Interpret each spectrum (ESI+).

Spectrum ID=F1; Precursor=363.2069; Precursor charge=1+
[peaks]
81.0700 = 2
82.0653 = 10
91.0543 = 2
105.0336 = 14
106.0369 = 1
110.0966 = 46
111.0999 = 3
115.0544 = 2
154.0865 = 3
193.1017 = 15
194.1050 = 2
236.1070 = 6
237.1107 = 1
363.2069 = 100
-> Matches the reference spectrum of Solifenacin. Formula C23H26N2O2, ion [M+H]+, structure O=C(OC1CN2CCC1CC2)N1CCc2ccccc2C1c1ccccc1. Class: Tetrahydroisoquinolines. RT 231 s.
Assigned peaks: 363.2069: precursor; 236.1070: C16H14NO+; 193.1017: C15H13+; 154.0865: C8H12NO2+; 115.0544: C9H7+; 110.0966: C7H12N+; 105.0336: C7H5O+; 91.0543: C7H7+ benzyl/tropylium; 82.0653: C5H8N+; 81.0700: C6H9+

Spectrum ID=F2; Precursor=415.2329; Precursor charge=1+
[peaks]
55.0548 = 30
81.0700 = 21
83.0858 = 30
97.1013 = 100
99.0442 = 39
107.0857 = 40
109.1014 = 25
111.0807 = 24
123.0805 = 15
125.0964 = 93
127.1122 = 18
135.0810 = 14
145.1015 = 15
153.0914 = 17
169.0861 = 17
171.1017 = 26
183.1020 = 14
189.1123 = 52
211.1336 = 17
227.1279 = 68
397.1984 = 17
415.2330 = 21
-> The ion is C21H35O8+. Estimated probability 0.94. RT 244 s.
Assigned peaks: 415.2330: precursor; 227.1279: C12H19O4+; 211.1336: C12H19O3+; 189.1123: C9H17O4+; 183.1020: C10H15O3+; 171.1017: C9H15O3+; 169.0861: C9H13O3+; 153.0914: C9H13O2+; 145.1015: C11H13+; 135.0810: C9H11O+; 127.1122: C8H15O+; 125.0964: C8H13O+; 123.0805: C8H11O+; 111.0807: C7H11O+; 109.1014: C8H13+; 107.0857: C8H11+; 99.0442: C5H7O2+; 97.1013: C7H13+; 83.0858: C6H11+; 81.0700: C6H9+; 55.0548: C4H7+

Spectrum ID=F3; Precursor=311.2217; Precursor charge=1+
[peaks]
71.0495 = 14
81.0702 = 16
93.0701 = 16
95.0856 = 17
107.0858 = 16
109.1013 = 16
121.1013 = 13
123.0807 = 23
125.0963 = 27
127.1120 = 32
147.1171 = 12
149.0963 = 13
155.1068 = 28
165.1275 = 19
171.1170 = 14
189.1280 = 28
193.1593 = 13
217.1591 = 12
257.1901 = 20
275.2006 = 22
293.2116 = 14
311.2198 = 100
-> Not annotated. RT 243 s.

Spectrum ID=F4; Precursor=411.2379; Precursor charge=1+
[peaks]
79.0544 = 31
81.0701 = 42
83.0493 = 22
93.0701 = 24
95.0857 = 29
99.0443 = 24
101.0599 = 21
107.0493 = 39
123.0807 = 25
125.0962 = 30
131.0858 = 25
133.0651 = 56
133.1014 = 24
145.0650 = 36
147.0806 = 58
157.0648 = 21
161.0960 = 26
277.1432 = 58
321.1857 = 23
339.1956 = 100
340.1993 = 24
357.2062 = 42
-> Likely formula C22H34O7 ([M+H]+, ion C22H35O7+). Estimated probability 0.98. RT 232 s.
Assigned peaks: 357.2062: C22H29O4+ (3 H2O lost); 339.1956: C22H27O3+ (H8O4 lost); 321.1857: C22H25O2+ (H10O5 lost); 277.1432: C16H21O4+; 161.0960: C11H13O+; 157.0648: C11H9O+; 147.0806: C10H11O+; 145.0650: C10H9O+; 133.1014: C10H13+; 133.0651: C9H9O+; 131.0858: C10H11+; 125.0962: C8H13O+; 123.0807: C8H11O+; 107.0493: C7H7O+; 101.0599: C5H9O2+; 99.0443: C5H7O2+; 95.0857: C7H11+; 93.0701: C7H9+; 83.0493: C5H7O+; 81.0701: C6H9+; 79.0544: C6H7+

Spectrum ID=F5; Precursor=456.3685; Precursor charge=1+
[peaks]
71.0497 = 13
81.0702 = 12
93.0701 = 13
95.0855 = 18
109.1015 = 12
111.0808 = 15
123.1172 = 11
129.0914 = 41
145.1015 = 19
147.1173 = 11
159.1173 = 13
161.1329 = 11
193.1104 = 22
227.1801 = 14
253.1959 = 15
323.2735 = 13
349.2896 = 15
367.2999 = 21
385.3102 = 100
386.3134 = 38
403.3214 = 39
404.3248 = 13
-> The ion is C26H50NO5+. Class: Steroids and steroid derivatives. Estimated probability 0.99. RT 251 s.
Assigned peaks: 403.3214: C26H43O3+ (2 H2O + NH3 lost); 385.3102: C26H41O2+ (H9NO3 lost); 367.2999: C26H39O+ (H11NO4 lost); 323.2735: C24H35+; 227.1801: C17H23+; 193.1104: C11H15NO2+•; 161.1329: C12H17+; 159.1173: C12H15+; 147.1173: C11H15+; 145.1015: C11H13+; 129.0914: C7H13O2+; 123.1172: C9H15+; 111.0808: C7H11O+; 109.1015: C8H13+; 95.0855: C7H11+; 93.0701: C7H9+; 81.0702: C6H9+; 71.0497: C4H7O+

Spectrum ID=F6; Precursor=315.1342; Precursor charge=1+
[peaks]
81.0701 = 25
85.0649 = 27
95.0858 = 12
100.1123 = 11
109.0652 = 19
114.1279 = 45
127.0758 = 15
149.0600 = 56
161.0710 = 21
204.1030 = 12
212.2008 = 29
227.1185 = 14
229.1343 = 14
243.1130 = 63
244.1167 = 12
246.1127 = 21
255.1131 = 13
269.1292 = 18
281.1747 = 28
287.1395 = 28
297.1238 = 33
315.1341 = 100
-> Likely formula C17H18N2O4 ([M+H]+, ion C17H19N2O4+). Estimated probability 0.84. RT 232 s.
Assigned peaks: 315.1341: precursor; 297.1238: C17H17N2O3+ (H2O lost); 287.1395: C16H19N2O3+ (CO lost); 269.1292: C16H17N2O2+ (CH2O2 lost); 255.1131: C15H15N2O2+ (C2H4O2 lost); 246.1127: C14H16NO3+ (C3H3NO lost); 243.1130: C14H15N2O2+ (C3H4O2 lost); 229.1343: C14H17N2O+ (C3H2O3 lost); 227.1185: C14H15N2O+ (C3H4O3 lost); 204.1030: C12H14NO2+; 161.0710: C9H9N2O+; 149.0600: C9H9O2+; 127.0758: C7H11O2+; 109.0652: C7H9O+; 95.0858: C7H11+; 85.0649: C5H9O+; 81.0701: C6H9+

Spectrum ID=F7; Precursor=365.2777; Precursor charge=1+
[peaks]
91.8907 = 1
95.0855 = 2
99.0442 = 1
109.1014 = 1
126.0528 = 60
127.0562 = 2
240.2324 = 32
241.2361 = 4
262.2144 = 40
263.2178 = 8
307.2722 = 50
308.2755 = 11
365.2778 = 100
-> Lauramidopropyl betaine, CCCCCCCCCCCC(=O)NCCC[N+](C)(C)CC(=O)[O-] or a close isomer (C19H38N2O3, [M+Na]+). Class: Carboxylic acids and derivatives. Estimated probability 0.92. RT 256 s.
Candidates for C19H38N2O3 [M+Na]+, with the chance of each: Lauramidopropyl betaine, CCCCCCCCCCCC(=O)NCCC[N+](C)(C)CC(=O)[O-] 92%; not listed 8%
Assigned peaks: 365.2778: precursor; 307.2722: C17H36N2NaO+ (C2H2O2 lost); 262.2144: C15H29NNaO+; 240.2324: C15H30NO+; 126.0528: C4H9NNaO2+

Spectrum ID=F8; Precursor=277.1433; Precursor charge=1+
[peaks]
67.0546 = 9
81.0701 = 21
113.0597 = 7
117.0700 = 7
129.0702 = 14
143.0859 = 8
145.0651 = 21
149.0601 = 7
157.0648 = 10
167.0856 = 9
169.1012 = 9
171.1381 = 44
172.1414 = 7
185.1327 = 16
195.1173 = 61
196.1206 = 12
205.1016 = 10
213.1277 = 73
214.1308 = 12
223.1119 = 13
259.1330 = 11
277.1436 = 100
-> The ion is C16H21O4+. Estimated probability 0.90. RT 259 s.
Assigned peaks: 277.1436: precursor; 259.1330: C16H19O3+ (H2O lost); 223.1119: C16H15O+ (3 H2O lost); 213.1277: C15H17O+ (CH2O2 + H2O lost); 205.1016: C16H13+ (H8O4 lost); 195.1173: C15H15+ (CH6O4 lost); 185.1327: C14H17+ (C2H4O4 lost); 169.1012: C13H13+; 167.0856: C13H11+; 157.0648: C11H9O+; 149.0601: C9H9O2+; 145.0651: C10H9O+; 143.0859: C11H11+; 129.0702: C10H9+; 117.0700: C9H9+; 113.0597: C6H9O2+; 81.0701: C6H9+; 67.0546: C5H7+

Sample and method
Organism: Homo sapiens
Mass spectrometer: Q Exactive
Study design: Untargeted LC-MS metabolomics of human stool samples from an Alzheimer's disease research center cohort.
Material: stool
Study: U19 Stanford ADRC Samples
Accession: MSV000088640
